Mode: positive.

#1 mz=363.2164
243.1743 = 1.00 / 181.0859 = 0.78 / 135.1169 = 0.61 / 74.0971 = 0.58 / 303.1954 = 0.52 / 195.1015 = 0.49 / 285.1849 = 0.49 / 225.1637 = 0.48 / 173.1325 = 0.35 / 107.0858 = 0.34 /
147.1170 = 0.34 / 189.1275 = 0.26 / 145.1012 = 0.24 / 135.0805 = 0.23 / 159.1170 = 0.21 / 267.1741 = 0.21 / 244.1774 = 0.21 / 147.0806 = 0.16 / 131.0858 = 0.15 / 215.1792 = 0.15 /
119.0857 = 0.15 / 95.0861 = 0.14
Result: Ion C21H31O5+, likely [M+H]+ of C21H30O5; structure open. tR 6.5 min.
Peak assignments: 303.1954 C19H27O3+ | 285.1849 C19H25O2+ | 267.1741 C19H23O+ | 243.1743 C17H23O+ | 225.1637 C17H21+ | 215.1792 C16H23+ | 195.1015 C11H15O3+ | 189.1275 C13H17O+ | 181.0859 C10H13O3+ | 173.1325 C13H17+ | 159.1170 C12H15+ | 147.1170 C11H15+ | 147.0806 C10H11O+ | 145.1012 C11H13+ | 135.1169 C10H15+ | 135.0805 C9H11O+ | 131.0858 C10H11+ | 119.0857 C9H11+ | 107.0858 C8H11+ | 95.0861 C7H11+
Possible structures for C21H30O5 [M+H]+ (probability): CC(=O)OC1CCC2(C)C(CCC3C4CCC(=O)OC4(C)CC(=O)C32)C1: 7% | CC(=O)OC1CCC2(C)C(CCC3(C)C(=O)C4(C)OC(=O)CC342)C1(C)C: 4% | other: 89%

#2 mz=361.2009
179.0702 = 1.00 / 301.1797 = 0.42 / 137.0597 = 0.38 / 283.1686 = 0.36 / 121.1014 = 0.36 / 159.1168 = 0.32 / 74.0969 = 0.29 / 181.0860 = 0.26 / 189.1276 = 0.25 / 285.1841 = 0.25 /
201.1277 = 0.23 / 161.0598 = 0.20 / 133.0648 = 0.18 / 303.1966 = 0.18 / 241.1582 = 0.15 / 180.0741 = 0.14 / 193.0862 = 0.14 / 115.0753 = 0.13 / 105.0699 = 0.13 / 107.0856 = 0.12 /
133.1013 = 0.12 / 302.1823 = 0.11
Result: Ion C21H29O5+, likely [M+H]+ of C21H28O5; structure open. tR 6.6 min.
Peak assignments: 303.1966 C19H27O3+ | 301.1797 C19H25O3+ | 283.1686 C19H23O2+ | 241.1582 C17H21O+ | 201.1277 C14H17O+ | 193.0862 C11H13O3+ | 189.1276 C13H17O+ | 181.0860 C10H13O3+ | 179.0702 C10H11O3+ | 161.0598 C10H9O2+ | 159.1168 C12H15+ | 137.0597 C8H9O2+ | 133.0648 C9H9O+ | 115.0753 C6H11O2+ | 107.0856 C8H11+ | 105.0699 C8H9+

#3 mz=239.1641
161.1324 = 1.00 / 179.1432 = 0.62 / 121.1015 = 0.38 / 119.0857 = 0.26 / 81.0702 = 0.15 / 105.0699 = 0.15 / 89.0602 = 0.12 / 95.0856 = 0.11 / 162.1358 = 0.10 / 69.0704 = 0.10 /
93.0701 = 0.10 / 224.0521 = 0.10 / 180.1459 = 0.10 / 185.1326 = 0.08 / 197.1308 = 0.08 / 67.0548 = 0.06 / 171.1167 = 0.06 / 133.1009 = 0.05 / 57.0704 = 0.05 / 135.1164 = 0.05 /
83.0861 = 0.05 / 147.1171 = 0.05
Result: Ion C14H23O3+, likely [M+H]+ of C14H22O3; structure open. tR 6.4 min.
Peak assignments: 185.1326 C14H17+ | 179.1432 C12H19O+ | 171.1167 C13H15+ | 161.1324 C12H17+ | 147.1171 C11H15+ | 135.1164 C10H15+ | 119.0857 C9H11+ | 105.0699 C8H9+ | 95.0856 C7H11+ | 93.0701 C7H9+ | 83.0861 C6H11+ | 81.0702 C6H9+ | 69.0704 C5H9+ | 67.0548 C5H7+ | 57.0704 C4H9+

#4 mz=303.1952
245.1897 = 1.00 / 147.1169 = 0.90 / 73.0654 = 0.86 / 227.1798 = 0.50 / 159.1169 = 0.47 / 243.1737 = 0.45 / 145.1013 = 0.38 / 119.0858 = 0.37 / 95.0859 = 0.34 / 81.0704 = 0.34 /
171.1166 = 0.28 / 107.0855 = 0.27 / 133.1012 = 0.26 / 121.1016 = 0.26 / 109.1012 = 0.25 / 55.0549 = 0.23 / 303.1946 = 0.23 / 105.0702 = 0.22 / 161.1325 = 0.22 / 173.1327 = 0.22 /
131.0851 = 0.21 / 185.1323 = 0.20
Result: Composition C19H27O3+; not identified further. Possibly formed in the source. Possibly an in-source product of scan 1. tR 6.5 min.
Peak assignments: 303.1946 C19H27O3+ precursor | 245.1897 C17H25O+ | 243.1737 C17H23O+ | 227.1798 C17H23+ | 185.1323 C14H17+ | 173.1327 C13H17+ | 171.1166 C13H15+ | 161.1325 C12H17+ | 159.1169 C12H15+ | 147.1169 C11H15+ | 145.1013 C11H13+ | 131.0851 C10H11+ | 119.0858 C9H11+ | 109.1012 C8H13+ | 107.0855 C8H11+ | 105.0702 C8H9+ | 95.0859 C7H11+ | 81.0704 C6H9+ | 73.0654 C4H9O+ | 55.0549 C4H7+

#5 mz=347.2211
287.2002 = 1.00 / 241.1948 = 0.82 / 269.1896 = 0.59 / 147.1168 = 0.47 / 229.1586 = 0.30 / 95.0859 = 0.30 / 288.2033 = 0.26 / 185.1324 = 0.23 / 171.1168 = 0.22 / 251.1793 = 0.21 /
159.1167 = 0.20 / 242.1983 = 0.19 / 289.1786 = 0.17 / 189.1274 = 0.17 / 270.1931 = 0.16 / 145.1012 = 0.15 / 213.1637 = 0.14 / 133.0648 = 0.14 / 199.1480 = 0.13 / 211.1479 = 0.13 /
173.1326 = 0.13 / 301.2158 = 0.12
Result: Composition C21H31O4+; not identified further. tR 6.7 min.
Peak assignments: 301.2158 C20H29O2+ | 287.2002 C19H27O2+ | 269.1896 C19H25O+ | 251.1793 C19H23+ | 241.1948 C18H25+ | 229.1586 C16H21O+ | 213.1637 C16H21+ | 211.1479 C16H19+ | 199.1480 C15H19+ | 189.1274 C13H17O+ | 185.1324 C14H17+ | 173.1326 C13H17+ | 171.1168 C13H15+ | 159.1167 C12H15+ | 147.1168 C11H15+ | 145.1012 C11H13+ | 133.0648 C9H9O+ | 95.0859 C7H11+

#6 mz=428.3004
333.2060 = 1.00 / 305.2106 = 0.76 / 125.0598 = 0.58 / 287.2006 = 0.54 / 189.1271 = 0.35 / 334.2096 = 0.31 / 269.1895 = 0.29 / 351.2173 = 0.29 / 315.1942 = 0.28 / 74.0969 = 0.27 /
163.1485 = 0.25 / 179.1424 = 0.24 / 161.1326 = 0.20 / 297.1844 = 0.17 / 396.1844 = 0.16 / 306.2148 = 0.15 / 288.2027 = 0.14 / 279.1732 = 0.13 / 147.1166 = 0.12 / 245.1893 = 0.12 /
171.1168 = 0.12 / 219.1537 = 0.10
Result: Composition C23H42NO6+; not identified further. tR 6.7 min.
Peak assignments: 351.2173 C20H31O5+ | 333.2060 C20H29O4+ | 297.1844 C20H25O2+ | 189.1271 C13H17O+ | 179.1424 C12H19O+ | 171.1168 C13H15+ | 163.1485 C12H19+ | 161.1326 C12H17+ | 147.1166 C11H15+ | 125.0598 C7H9O2+

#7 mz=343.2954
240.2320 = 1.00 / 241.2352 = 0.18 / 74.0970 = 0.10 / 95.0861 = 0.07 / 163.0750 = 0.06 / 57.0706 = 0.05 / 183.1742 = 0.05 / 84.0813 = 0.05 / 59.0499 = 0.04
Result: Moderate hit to Lauramidopropyl betaine, CCCCCCCCCCCC(=O)NCCC[N+](C)(C)CC(=O)[O-]; C19H38N2O3 as [M+H]+. The formula is firmer than the structure. Branching and double-bond position are not determined by this spectrum. Belongs to Carboxylic acids and derivatives. tR 6.6 min.
Peak assignments: 240.2320 C15H30NO+ | 183.1742 C12H23O+ | 95.0861 C7H11+ | 57.0706 C4H9+

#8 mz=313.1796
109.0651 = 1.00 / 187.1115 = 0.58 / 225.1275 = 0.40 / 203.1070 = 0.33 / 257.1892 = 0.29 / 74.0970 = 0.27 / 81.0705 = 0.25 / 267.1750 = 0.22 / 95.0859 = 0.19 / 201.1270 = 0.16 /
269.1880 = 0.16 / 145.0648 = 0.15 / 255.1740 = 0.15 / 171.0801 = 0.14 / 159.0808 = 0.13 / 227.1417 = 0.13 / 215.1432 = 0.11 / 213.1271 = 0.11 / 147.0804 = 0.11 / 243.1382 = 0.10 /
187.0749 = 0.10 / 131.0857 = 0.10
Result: Composition C20H25O3+; not identified further. tR 6.2 min.
Peak assignments: 267.1750 C19H23O+ | 255.1740 C18H23O+ | 243.1382 C16H19O2+ | 225.1275 C16H17O+ | 215.1432 C15H19O+ | 213.1271 C15H17O+ | 203.1070 C13H15O2+ | 201.1270 C14H17O+ | 187.1115 C13H15O+ | 187.0749 C12H11O2+ | 171.0801 C12H11O+ | 159.0808 C11H11O+ | 147.0804 C10H11O+ | 145.0648 C10H9O+ | 131.0857 C10H11+ | 109.0651 C7H9O+ | 95.0859 C7H11+ | 81.0705 C6H9+

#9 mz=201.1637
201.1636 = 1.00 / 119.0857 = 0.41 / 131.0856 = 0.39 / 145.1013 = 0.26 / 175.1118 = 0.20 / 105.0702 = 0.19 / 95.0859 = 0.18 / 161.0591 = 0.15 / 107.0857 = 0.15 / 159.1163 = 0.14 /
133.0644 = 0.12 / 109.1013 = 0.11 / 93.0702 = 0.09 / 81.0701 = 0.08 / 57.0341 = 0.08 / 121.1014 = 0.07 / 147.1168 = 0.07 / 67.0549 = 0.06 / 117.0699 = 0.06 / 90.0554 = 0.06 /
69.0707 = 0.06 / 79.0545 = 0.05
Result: Composition C15H21+; not identified further. tR 6.2 min.
Peak assignments: 201.1636 C15H21+ precursor | 159.1163 C12H15+ | 147.1168 C11H15+ | 145.1013 C11H13+ | 131.0856 C10H11+ | 119.0857 C9H11+ | 117.0699 C9H9+ | 109.1013 C8H13+ | 107.0857 C8H11+ | 105.0702 C8H9+ | 95.0859 C7H11+ | 93.0702 C7H9+ | 81.0701 C6H9+ | 79.0545 C6H7+ | 69.0707 C5H9+ | 67.0549 C5H7+

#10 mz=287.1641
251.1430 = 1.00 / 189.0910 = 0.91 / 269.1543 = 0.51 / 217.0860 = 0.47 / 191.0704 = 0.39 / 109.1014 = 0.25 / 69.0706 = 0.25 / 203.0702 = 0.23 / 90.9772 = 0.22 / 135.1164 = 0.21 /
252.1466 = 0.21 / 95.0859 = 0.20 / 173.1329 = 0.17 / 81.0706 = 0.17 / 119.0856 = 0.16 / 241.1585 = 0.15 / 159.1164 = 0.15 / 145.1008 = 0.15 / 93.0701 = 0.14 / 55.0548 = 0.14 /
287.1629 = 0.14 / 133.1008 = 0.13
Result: Composition C18H23O3+; not identified further. tR 6.6 min.
Peak assignments: 287.1629 C18H23O3+ precursor | 269.1543 C18H21O2+ | 251.1430 C18H19O+ | 241.1585 C17H21O+ | 217.0860 C13H13O3+ | 203.0702 C12H11O3+ | 191.0704 C11H11O3+ | 189.0910 C12H13O2+ | 173.1329 C13H17+ | 159.1164 C12H15+ | 145.1008 C11H13+ | 135.1164 C10H15+ | 119.0856 C9H11+ | 109.1014 C8H13+ | 95.0859 C7H11+ | 93.0701 C7H9+ | 81.0706 C6H9+ | 69.0706 C5H9+ | 55.0548 C4H7+

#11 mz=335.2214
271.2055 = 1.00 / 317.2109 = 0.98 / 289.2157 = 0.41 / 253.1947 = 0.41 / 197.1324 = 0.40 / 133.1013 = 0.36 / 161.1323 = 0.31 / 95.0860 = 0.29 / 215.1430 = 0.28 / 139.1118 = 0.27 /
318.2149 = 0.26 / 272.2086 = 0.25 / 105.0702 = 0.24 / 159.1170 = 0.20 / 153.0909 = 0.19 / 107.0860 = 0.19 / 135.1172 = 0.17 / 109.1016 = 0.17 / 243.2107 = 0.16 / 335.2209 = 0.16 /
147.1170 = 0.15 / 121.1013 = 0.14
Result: Ion C20H31O4+, likely [M+H]+ of C20H30O4; structure open. tR 6.2 min.
Peak assignments: 335.2209 C20H31O4+ precursor | 317.2109 C20H29O3+ | 289.2157 C19H29O2+ | 271.2055 C19H27O+ | 253.1947 C19H25+ | 243.2107 C18H27+ | 215.1430 C15H19O+ | 161.1323 C12H17+ | 159.1170 C12H15+ | 153.0909 C9H13O2+ | 147.1170 C11H15+ | 139.1118 C9H15O+ | 135.1172 C10H15+ | 109.1016 C8H13+ | 107.0860 C8H11+ | 105.0702 C8H9+ | 95.0860 C7H11+
Possible structures for C20H30O4 [M+H]+ (probability): Agathic acid, C=C1CCC2C(C)(C(=O)O)CCCC2(C)C1CCC(C)=CC(=O)O: 16% | C=CC1(C)CC(O)C2(CCC3C(C)(C(=O)O)CCCC3(C)C2=O)C1: 11% | CC1(C(=O)O)CCCC2(C)C3CCC4CC3(CCC12)CC4C(=O)O: 7% | other: 66%

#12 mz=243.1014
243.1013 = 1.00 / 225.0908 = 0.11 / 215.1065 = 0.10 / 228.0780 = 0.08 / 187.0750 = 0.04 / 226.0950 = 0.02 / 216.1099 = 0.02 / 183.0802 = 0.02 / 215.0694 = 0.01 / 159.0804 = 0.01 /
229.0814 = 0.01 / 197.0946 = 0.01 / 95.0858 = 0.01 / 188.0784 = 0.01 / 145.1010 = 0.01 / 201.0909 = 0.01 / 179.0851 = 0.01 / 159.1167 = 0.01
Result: Composition C15H15O3+; not identified further. tR 6.3 min.
Peak assignments: 243.1013 C15H15O3+ precursor | 228.0780 C14H12O3+• | 225.0908 C15H13O2+ | 215.1065 C14H15O2+ | 201.0909 C13H13O2+ | 187.0750 C12H11O2+ | 183.0802 C13H11O+ | 179.0851 C14H11+ | 159.1167 C12H15+ | 159.0804 C11H11O+ | 145.1010 C11H13+ | 95.0858 C7H11+

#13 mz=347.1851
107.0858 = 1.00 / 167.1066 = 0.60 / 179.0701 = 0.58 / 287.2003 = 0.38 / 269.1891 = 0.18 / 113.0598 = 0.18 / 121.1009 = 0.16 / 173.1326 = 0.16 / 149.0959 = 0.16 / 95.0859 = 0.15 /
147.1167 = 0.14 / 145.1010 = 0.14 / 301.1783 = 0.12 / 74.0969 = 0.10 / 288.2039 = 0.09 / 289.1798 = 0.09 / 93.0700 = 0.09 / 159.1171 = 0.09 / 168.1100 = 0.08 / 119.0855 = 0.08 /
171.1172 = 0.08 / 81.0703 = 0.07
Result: Composition C20H27O5+; not identified further. tR 6.3 min.
Peak assignments: 289.1798 C18H25O3+ | 179.0701 C10H11O3+ | 173.1326 C13H17+ | 171.1172 C13H15+ | 167.1066 C10H15O2+ | 159.1171 C12H15+ | 149.0959 C10H13O+ | 147.1167 C11H15+ | 145.1010 C11H13+ | 119.0855 C9H11+ | 113.0598 C6H9O2+ | 107.0858 C8H11+ | 95.0859 C7H11+ | 93.0700 C7H9+ | 81.0703 C6H9+

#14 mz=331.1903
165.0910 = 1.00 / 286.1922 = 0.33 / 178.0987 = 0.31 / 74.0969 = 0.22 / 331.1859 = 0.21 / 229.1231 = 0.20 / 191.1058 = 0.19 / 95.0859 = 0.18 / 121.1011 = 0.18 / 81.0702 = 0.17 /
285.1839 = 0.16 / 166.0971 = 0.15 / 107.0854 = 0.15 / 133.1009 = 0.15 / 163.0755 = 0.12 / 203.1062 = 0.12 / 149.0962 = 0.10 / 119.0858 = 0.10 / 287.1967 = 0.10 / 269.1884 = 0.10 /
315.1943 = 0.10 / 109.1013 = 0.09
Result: Composition C20H27O4+; not identified further. tR 6.5 min.
Peak assignments: 286.1922 C19H26O2+• | 229.1231 C15H17O2+ | 203.1062 C13H15O2+ | 178.0987 C11H14O2+• | 165.0910 C10H13O2+ | 163.0755 C10H11O2+ | 149.0962 C10H13O+ | 119.0858 C9H11+ | 109.1013 C8H13+ | 107.0854 C8H11+ | 95.0859 C7H11+ | 81.0702 C6H9+

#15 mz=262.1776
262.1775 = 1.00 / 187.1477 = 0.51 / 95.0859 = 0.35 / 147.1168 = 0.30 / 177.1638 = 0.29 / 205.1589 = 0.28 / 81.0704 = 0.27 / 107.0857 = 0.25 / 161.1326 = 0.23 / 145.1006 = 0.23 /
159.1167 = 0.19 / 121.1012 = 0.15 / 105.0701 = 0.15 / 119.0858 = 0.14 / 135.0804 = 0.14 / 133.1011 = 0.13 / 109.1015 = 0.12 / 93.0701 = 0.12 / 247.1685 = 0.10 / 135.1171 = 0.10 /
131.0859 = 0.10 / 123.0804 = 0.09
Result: Composition C14H25NNaO2+; not identified further. Another ion of the same compound would help confirm this. tR 6.5 min.
Peak assignments: 262.1775 C14H25NNaO2+ precursor | 205.1589 C14H21O+ | 187.1477 C14H19+ | 177.1638 C13H21+ | 161.1326 C12H17+ | 159.1167 C12H15+ | 147.1168 C11H15+ | 145.1006 C11H13+ | 135.1171 C10H15+ | 135.0804 C9H11O+ | 131.0859 C10H11+ | 123.0804 C8H11O+ | 119.0858 C9H11+ | 109.1015 C8H13+ | 107.0857 C8H11+ | 105.0701 C8H9+ | 95.0859 C7H11+ | 93.0701 C7H9+ | 81.0704 C6H9+

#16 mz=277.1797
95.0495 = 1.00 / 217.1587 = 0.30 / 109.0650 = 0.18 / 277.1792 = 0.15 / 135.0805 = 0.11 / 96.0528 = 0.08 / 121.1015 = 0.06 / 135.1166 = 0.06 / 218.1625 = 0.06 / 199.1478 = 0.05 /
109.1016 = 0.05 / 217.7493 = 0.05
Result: Composition C17H25O3+; not identified further. Likely class: Prenol lipids. tR 6.2 min.
Peak assignments: 277.1792 C17H25O3+ precursor | 217.1587 C15H21O+ | 199.1478 C15H19+ | 135.1166 C10H15+ | 135.0805 C9H11O+ | 109.1016 C8H13+ | 109.0650 C7H9O+ | 95.0495 C6H7O+

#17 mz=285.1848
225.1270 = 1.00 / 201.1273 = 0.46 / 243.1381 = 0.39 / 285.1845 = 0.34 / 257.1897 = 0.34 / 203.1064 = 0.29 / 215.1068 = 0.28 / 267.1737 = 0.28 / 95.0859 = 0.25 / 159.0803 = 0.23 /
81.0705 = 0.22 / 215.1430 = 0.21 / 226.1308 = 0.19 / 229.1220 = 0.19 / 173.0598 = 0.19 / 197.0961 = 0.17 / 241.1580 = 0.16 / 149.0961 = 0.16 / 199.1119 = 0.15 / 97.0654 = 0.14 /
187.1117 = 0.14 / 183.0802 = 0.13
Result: Composition C19H25O2+; not identified further. tR 6.2 min.
Peak assignments: 285.1845 C19H25O2+ precursor | 267.1737 C19H23O+ | 257.1897 C18H25O+ | 243.1381 C16H19O2+ | 241.1580 C17H21O+ | 229.1220 C15H17O2+ | 225.1270 C16H17O+ | 215.1430 C15H19O+ | 215.1068 C14H15O2+ | 203.1064 C13H15O2+ | 201.1273 C14H17O+ | 199.1119 C14H15O+ | 197.0961 C14H13O+ | 187.1117 C13H15O+ | 183.0802 C13H11O+ | 173.0598 C11H9O2+ | 159.0803 C11H11O+ | 149.0961 C10H13O+ | 97.0654 C6H9O+ | 95.0859 C7H11+ | 81.0705 C6H9+

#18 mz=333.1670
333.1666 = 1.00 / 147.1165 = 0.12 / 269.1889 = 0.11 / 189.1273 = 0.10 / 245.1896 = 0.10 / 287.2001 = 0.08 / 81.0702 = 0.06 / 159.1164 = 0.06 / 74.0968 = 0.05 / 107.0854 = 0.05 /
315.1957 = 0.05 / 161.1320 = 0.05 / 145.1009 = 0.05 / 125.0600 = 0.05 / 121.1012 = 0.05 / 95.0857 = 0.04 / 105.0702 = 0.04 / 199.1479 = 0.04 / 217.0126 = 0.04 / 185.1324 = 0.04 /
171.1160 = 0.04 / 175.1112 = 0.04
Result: Composition C17H26NaO5+; not identified further. Another ion of the same compound would help confirm this. tR 6.6 min.
Peak assignments: 333.1666 C17H26NaO5+ precursor | 199.1479 C15H19+ | 189.1273 C13H17O+ | 185.1324 C14H17+ | 175.1112 C12H15O+ | 161.1320 C12H17+ | 159.1164 C12H15+ | 147.1165 C11H15+ | 145.1009 C11H13+ | 125.0600 C7H9O2+ | 107.0854 C8H11+ | 105.0702 C8H9+ | 95.0857 C7H11+ | 81.0702 C6H9+

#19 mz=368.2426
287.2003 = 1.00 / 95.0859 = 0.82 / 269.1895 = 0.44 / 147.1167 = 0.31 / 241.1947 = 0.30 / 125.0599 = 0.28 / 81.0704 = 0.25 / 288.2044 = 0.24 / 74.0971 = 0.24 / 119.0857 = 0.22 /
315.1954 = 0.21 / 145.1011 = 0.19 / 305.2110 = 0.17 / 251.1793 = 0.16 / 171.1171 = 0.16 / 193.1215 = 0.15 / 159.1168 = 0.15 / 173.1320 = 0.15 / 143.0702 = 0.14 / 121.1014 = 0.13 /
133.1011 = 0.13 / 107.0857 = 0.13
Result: Composition C20H34NO5+; not identified further. tR 6.7 min.
Peak assignments: 315.1954 C20H27O3+ | 305.2110 C19H29O3+ | 287.2003 C19H27O2+ | 269.1895 C19H25O+ | 251.1793 C19H23+ | 241.1947 C18H25+ | 173.1320 C13H17+ | 171.1171 C13H15+ | 159.1168 C12H15+ | 147.1167 C11H15+ | 145.1011 C11H13+ | 143.0702 C7H11O3+ | 125.0599 C7H9O2+ | 119.0857 C9H11+ | 107.0857 C8H11+ | 95.0859 C7H11+ | 81.0704 C6H9+

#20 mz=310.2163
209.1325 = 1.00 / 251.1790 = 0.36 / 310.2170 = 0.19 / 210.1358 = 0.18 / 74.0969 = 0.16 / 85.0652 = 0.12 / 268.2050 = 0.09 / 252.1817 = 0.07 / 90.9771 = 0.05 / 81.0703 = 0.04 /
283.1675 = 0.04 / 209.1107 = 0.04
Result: Composition C21H28NO+; not identified further. tR 6.4 min.
Peak assignments: 310.2170 C21H28NO+ precursor | 251.1790 C19H23+ | 209.1325 C16H17+ | 85.0652 C5H9O+ | 81.0703 C6H9+ | 74.0969 C4H12N+

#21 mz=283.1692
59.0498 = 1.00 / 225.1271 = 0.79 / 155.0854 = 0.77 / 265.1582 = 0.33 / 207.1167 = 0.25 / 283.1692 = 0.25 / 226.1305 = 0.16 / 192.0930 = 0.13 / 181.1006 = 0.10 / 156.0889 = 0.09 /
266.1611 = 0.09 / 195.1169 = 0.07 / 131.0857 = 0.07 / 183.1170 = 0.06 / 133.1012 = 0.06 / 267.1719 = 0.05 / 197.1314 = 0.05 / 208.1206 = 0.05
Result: Composition C19H23O2+; not identified further. tR 6.4 min.
Peak assignments: 283.1692 C19H23O2+ precursor | 265.1582 C19H21O+ | 225.1271 C16H17O+ | 207.1167 C16H15+ | 195.1169 C15H15+ | 192.0930 C15H12+• | 183.1170 C14H15+ | 181.1006 C14H13+ | 155.0854 C12H11+ | 131.0857 C10H11+ | 59.0498 C3H7O+

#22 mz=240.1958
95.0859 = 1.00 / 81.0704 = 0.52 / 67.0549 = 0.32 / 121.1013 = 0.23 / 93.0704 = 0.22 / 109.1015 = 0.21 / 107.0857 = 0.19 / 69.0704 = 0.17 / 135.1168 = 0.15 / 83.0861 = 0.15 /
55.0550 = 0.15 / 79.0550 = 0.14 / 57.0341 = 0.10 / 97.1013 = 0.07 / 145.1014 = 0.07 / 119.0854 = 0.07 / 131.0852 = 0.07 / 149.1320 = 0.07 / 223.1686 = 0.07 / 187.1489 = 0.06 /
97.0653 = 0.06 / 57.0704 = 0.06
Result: Composition C14H26NO2+; not identified further. tR 6.5 min.
Peak assignments: 223.1686 C14H23O2+ | 187.1489 C14H19+ | 149.1320 C11H17+ | 145.1014 C11H13+ | 135.1168 C10H15+ | 131.0852 C10H11+ | 119.0854 C9H11+ | 109.1015 C8H13+ | 107.0857 C8H11+ | 97.1013 C7H13+ | 97.0653 C6H9O+ | 95.0859 C7H11+ | 93.0704 C7H9+ | 83.0861 C6H11+ | 81.0704 C6H9+ | 79.0550 C6H7+ | 69.0704 C5H9+ | 67.0549 C5H7+ | 57.0704 C4H9+ | 57.0341 C3H5O+ | 55.0550 C4H7+

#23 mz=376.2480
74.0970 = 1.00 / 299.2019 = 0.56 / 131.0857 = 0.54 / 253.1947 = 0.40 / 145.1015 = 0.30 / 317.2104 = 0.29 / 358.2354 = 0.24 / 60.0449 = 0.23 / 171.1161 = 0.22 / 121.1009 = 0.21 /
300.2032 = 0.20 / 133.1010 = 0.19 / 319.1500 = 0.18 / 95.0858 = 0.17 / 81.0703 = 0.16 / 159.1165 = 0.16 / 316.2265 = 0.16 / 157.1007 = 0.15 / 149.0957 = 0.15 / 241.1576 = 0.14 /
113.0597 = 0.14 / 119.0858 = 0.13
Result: Composition C22H34NO4+; not identified further. tR 6.6 min.
Peak assignments: 316.2265 C20H30NO2+ | 299.2019 C20H27O2+ | 253.1947 C19H25+ | 171.1161 C13H15+ | 159.1165 C12H15+ | 157.1007 C12H13+ | 149.0957 C10H13O+ | 145.1015 C11H13+ | 131.0857 C10H11+ | 119.0858 C9H11+ | 113.0597 C6H9O2+ | 95.0858 C7H11+ | 81.0703 C6H9+ | 74.0970 C4H12N+ | 60.0449 C2H6NO+

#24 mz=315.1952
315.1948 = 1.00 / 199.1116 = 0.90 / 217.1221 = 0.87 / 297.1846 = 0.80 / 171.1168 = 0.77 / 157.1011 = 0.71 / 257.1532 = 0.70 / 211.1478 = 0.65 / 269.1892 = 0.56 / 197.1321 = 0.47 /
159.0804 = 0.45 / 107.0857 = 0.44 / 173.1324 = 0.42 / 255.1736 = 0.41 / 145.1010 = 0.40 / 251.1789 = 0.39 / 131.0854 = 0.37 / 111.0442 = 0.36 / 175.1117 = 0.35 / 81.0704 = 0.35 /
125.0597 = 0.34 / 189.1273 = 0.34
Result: Composition C20H27O3+; not identified further. Possibly an in-source product of scan 19. tR 6.7 min.
Peak assignments: 315.1948 C20H27O3+ precursor | 297.1846 C20H25O2+ | 257.1532 C17H21O2+ | 255.1736 C18H23O+ | 251.1789 C19H23+ | 217.1221 C14H17O2+ | 211.1478 C16H19+ | 199.1116 C14H15O+ | 197.1321 C15H17+ | 189.1273 C13H17O+ | 175.1117 C12H15O+ | 173.1324 C13H17+ | 171.1168 C13H15+ | 159.0804 C11H11O+ | 157.1011 C12H13+ | 145.1010 C11H13+ | 131.0854 C10H11+ | 125.0597 C7H9O2+ | 111.0442 C6H7O2+ | 107.0857 C8H11+ | 81.0704 C6H9+

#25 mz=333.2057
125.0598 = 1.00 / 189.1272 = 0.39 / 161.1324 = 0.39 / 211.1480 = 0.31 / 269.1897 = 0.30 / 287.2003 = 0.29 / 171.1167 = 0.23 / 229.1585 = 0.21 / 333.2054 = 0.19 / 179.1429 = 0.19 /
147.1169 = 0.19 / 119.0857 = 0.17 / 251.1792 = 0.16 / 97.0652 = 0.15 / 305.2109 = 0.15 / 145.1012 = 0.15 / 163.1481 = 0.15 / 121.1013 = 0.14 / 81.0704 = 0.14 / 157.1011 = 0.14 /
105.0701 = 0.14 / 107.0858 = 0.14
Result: Composition C20H29O4+; not identified further. tR 6.7 min.
Peak assignments: 333.2054 C20H29O4+ precursor | 305.2109 C19H29O3+ | 287.2003 C19H27O2+ | 269.1897 C19H25O+ | 251.1792 C19H23+ | 229.1585 C16H21O+ | 211.1480 C16H19+ | 189.1272 C13H17O+ | 179.1429 C12H19O+ | 171.1167 C13H15+ | 163.1481 C12H19+ | 161.1324 C12H17+ | 157.1011 C12H13+ | 147.1169 C11H15+ | 145.1012 C11H13+ | 125.0598 C7H9O2+ | 119.0857 C9H11+ | 107.0858 C8H11+ | 105.0701 C8H9+ | 97.0652 C6H9O+ | 81.0704 C6H9+

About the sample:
Source given for the study: environmental samples
Acquired on: Q Exactive HF
Preparation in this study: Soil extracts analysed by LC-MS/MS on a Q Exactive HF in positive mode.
Material: forest soil
Method: positive mode LC-MS/MS, Q Exactive HF
Setting: forest
Dataset: Tuebingen Forest Soil Meta-Metabolome
MassIVE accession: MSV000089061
